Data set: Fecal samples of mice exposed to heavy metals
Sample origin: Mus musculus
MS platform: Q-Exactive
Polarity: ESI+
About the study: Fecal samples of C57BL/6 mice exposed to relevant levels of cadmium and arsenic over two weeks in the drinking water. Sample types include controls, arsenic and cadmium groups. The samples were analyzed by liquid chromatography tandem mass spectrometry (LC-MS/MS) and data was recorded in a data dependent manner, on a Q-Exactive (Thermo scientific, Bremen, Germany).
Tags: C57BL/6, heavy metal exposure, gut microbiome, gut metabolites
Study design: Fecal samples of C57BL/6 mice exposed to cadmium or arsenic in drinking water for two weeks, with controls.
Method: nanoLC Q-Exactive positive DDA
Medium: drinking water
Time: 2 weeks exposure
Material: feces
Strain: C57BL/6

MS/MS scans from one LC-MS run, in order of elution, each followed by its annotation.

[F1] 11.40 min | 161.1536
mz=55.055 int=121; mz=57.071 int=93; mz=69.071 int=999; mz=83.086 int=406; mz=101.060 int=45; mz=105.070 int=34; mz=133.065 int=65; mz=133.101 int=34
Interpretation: Ion C9H21O2+, likely [M+H]+ of C9H20O2; structure open. Estimated probability 0.98.
Peaks:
- 55.055 C4H7+
- 57.071 C4H9+
- 69.071 C5H9+ (C4H12O2 lost)
- 83.086 C6H11+ (C3H10O2 lost)

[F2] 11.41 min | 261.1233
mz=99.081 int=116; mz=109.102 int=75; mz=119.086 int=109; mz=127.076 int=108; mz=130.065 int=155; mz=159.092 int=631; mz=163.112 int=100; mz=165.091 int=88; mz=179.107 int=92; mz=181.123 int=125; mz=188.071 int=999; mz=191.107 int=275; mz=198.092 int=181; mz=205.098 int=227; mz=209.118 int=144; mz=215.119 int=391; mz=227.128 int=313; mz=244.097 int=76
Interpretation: Ion C14H17N2O3+, likely [M+H]+ of C14H16N2O3; structure open. Likely class: Carboxylic acids and derivatives. Estimated probability 0.99.
Peaks:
- 99.081 C6H11O+
- 109.102 C8H13+
- 119.086 C9H11+
- 127.076 C7H11O2+
- 130.065 C9H8N+
- 159.092 C10H11N2+
- 163.112 C11H15O+ (C3H2N2O2 lost)
- 165.091 C10H13O2+ (C4H4N2O lost)
- 179.107 C11H15O2+ (C3H2N2O lost)
- 188.071 C11H10NO2+ (C3H7NO lost)
- 191.107 C12H15O2+ (C2H2N2O lost)
- 198.092 C13H12NO+ (CH5NO2 lost)
- 205.098 C11H13N2O2+ (C3H4O lost)
- 215.119 C13H15N2O+ (CH2O2 lost)
- 244.097 C14H14NO3+ (NH3 lost)

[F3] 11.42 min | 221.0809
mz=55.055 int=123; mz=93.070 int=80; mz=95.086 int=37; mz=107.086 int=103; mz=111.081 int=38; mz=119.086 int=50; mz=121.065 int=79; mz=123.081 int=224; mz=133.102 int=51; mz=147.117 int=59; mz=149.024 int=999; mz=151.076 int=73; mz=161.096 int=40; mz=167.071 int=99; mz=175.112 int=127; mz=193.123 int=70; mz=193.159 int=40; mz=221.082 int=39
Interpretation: Composition C12H13O4+; not identified further. Estimated probability 0.99.
Peaks:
- 55.055 C4H7+
- 93.070 C7H9+
- 107.086 C8H11+
- 119.086 C9H11+
- 121.065 C8H9O+
- 123.081 C8H11O+ (C4H2O3 lost)
- 133.102 C10H13+ (C2O4 lost)
- 149.024 C8H5O3+ (C4H8O lost)
- 151.076 C9H11O2+ (C3H2O2 lost)
- 167.071 C9H11O3+ (C3H2O lost)
- 221.082 precursor

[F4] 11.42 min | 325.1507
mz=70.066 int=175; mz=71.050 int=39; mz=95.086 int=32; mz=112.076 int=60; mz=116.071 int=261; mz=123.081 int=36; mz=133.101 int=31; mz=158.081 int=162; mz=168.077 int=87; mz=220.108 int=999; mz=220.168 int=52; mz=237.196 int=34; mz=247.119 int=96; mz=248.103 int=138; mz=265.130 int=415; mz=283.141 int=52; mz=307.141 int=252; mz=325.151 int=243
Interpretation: Ion C14H21N4O5+, likely [M+H]+ of C14H20N4O5; structure open. Estimated probability 0.95.
Peaks:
- 70.066 C4H8N+
- 112.076 C6H10NO+
- 116.071 C5H10NO2+
- 158.081 C7H12NO3+
- 168.077 C7H10N3O2+
- 220.108 C11H14N3O2+
- 247.119 C12H15N4O2+ (C2H6O3 lost)
- 248.103 C12H14N3O3+ (C2H7NO2 lost)
- 265.130 C12H17N4O3+ (C2H4O2 lost)
- 283.141 C12H19N4O4+ (C2H2O lost)
- 307.141 C14H19N4O4+ (H2O lost)
- 325.151 precursor

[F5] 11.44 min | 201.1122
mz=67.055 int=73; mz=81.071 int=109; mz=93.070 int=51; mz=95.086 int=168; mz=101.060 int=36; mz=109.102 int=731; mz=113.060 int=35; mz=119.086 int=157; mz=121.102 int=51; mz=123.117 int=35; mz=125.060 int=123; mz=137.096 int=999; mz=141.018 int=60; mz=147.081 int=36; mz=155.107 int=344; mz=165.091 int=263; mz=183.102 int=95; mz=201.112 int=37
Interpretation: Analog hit: Azelaic acid | O=C(O)CCCCCCCC(=O)O | [M+H]+ | delta +12.0000 | +C. Formula C10H16O4, [M+H]+. The scaffold is a hypothesis.
Peaks:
- 67.055 C5H7+
- 81.071 C6H9+
- 93.070 C7H9+
- 95.086 C7H11+
- 109.102 C8H13+ (C2H4O4 lost)
- 119.086 C9H11+ (CH6O4 lost)
- 121.102 C9H13+ (CH4O4 lost)
- 137.096 C9H13O+ (CH2O2 + H2O lost)
- 147.081 C10H11O+ (3 H2O lost)
- 155.107 C9H15O2+ (CH2O2 lost)
- 165.091 C10H13O2+ (2 H2O lost)
- 183.102 C10H15O3+ (H2O lost)
- 201.112 precursor

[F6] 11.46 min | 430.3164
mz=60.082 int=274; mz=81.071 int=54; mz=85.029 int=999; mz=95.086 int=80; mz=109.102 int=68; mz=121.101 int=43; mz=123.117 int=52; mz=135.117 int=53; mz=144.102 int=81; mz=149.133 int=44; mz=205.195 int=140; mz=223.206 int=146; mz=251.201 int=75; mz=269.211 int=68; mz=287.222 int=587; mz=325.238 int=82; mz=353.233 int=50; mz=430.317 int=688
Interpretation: Level 3: CAR 16:1;O2 | C23H43NO6 | [M+H]+.
Peaks:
- 60.082 C3H10N+
- 81.071 C6H9+
- 85.029 C4H5O2+
- 95.086 C7H11+
- 109.102 C8H13+
- 121.101 C9H13+
- 123.117 C9H15+
- 135.117 C10H15+
- 144.102 C7H14NO2+
- 149.133 C11H17+
- 205.195 C15H25+
- 223.206 C15H27O+
- 251.201 C16H27O2+
- 269.211 C16H29O3+
- 287.222 C16H31O4+
- 325.238 C19H33O4+
- 353.233 C20H33O5+ (C3H11NO lost)
- 430.317 precursor

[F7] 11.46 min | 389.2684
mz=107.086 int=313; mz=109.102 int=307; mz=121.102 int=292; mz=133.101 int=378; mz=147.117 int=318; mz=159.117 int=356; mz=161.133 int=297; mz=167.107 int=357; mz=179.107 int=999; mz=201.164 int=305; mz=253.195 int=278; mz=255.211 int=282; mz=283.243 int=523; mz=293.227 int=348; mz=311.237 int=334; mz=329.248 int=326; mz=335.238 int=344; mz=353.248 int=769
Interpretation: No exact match. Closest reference: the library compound, CC(C(O)CC(=O)O)C1CCC2C3C(O)CC4CC(O)CCC4(C)C3CCC12C ([M+H-H2O]+ 391.2843), shifted by -2.0157 (-H2). That gives C24H37O4+. The scaffold is a hypothesis.
Peaks:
- 107.086 C8H11+
- 109.102 C8H13+
- 121.102 C9H13+
- 133.101 C10H13+
- 147.117 C11H15+
- 159.117 C12H15+
- 161.133 C12H17+
- 167.107 C10H15O2+
- 179.107 C11H15O2+
- 201.164 C15H21+
- 253.195 C19H25+
- 255.211 C19H27+
- 283.243 C21H31+
- 293.227 C22H29+ (C2H8O4 lost)
- 311.237 C22H31O+ (C2H6O3 lost)
- 335.238 C24H31O+ (3 H2O lost)
- 353.248 C24H33O2+ (2 H2O lost)

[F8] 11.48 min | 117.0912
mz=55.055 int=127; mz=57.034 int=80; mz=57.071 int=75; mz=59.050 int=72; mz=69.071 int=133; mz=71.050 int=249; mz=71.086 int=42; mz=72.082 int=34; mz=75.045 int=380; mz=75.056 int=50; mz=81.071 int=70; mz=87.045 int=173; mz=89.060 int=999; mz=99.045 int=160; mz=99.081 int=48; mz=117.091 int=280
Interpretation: Composition C6H13O2+; not identified further. Estimated probability 1.00.
Peaks:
- 55.055 C4H7+ (C2H6O2 lost)
- 57.034 C3H5O+ (C3H8O lost)
- 57.071 C4H9+ (C2H4O2 lost)
- 59.050 C3H7O+ (C3H6O lost)
- 69.071 C5H9+ (CH4O2 lost)
- 71.050 C4H7O+ (C2H6O lost)
- 71.086 C5H11+ (CH2O2 lost)
- 75.045 C3H7O2+ (C3H6 lost)
- 81.071 C6H9+ (2 H2O lost)
- 87.045 C4H7O2+ (C2H6 lost)
- 89.060 C4H9O2+ (C2H4 lost)
- 99.081 C6H11O+ (H2O lost)
- 117.091 precursor

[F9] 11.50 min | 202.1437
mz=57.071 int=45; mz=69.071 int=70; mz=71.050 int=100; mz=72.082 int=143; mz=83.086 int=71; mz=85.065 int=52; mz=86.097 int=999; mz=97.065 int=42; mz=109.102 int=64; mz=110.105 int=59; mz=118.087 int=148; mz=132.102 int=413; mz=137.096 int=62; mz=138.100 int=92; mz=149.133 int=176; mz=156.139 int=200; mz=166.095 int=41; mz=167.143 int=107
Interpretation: Ion C10H20NO3+, likely [M+H]+ of C10H19NO3; structure open. Likely class: Carboxylic acids and derivatives. Estimated probability 0.92.
Peaks:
- 57.071 C4H9+
- 69.071 C5H9+
- 71.050 C4H7O+
- 72.082 C4H10N+
- 83.086 C6H11+
- 85.065 C5H9O+
- 86.097 C5H12N+
- 97.065 C6H9O+
- 109.102 C8H13+ (C2H7NO3 lost)
- 118.087 C5H12NO2+ (C5H8O lost)
- 132.102 C6H14NO2+ (C4H6O lost)
- 137.096 C9H13O+ (CH7NO2 lost)
- 156.139 C9H18NO+ (CH2O2 lost)

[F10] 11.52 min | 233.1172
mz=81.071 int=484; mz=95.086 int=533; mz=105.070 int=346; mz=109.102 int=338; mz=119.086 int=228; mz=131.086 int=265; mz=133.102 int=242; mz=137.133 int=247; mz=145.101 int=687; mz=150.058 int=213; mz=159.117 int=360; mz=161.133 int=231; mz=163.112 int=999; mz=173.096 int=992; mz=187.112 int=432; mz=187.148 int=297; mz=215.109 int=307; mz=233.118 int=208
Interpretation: Composition C14H17O3+; not identified further. Estimated probability 0.99.
Peaks:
- 81.071 C6H9+
- 95.086 C7H11+
- 105.070 C8H9+
- 109.102 C8H13+
- 119.086 C9H11+
- 131.086 C10H11+
- 133.102 C10H13+
- 145.101 C11H13+ (C3H4O3 lost)
- 159.117 C12H15+ (C2H2O3 lost)
- 161.133 C12H17+ (C2O3 lost)
- 163.112 C11H15O+ (C3H2O2 lost)
- 173.096 C12H13O+ (C2H4O2 lost)
- 187.112 C13H15O+ (CH2O2 lost)
- 215.109 C14H15O2+ (H2O lost)
- 233.118 precursor

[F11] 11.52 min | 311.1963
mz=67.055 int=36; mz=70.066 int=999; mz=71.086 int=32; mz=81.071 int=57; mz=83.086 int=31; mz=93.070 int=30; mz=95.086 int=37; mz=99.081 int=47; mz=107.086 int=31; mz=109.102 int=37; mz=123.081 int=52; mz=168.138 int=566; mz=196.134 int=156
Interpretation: Ion C16H27N2O4+, likely [M+H]+ of C16H26N2O4; structure open. Likely class: Carboxylic acids and derivatives. Estimated probability 0.96.
Possible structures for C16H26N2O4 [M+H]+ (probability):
- CCCCCC(=O)N1CCCC1C(=O)N1CCCC1C(=O)O (in silico): 0.16
- other: 0.84
Peaks:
- 70.066 C4H8N+
- 81.071 C6H9+
- 99.081 C6H11O+
- 123.081 C8H11O+
- 168.138 C10H18NO+
- 196.134 C11H18NO2+

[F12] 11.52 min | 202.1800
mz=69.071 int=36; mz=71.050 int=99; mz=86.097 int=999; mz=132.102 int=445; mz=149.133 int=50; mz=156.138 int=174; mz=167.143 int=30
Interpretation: Ion C11H24NO2+, likely [M+H]+ of C11H23NO2; structure open. Likely class: Carboxylic acids and derivatives. Estimated probability 0.99.
Peaks:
- 71.050 C4H7O+
- 86.097 C5H12N+
- 132.102 C6H14NO2+ (C5H10 lost)
- 149.133 C11H17+ (2 H2O + NH3 lost)
- 156.138 C9H18NO+ (C2H6O lost)
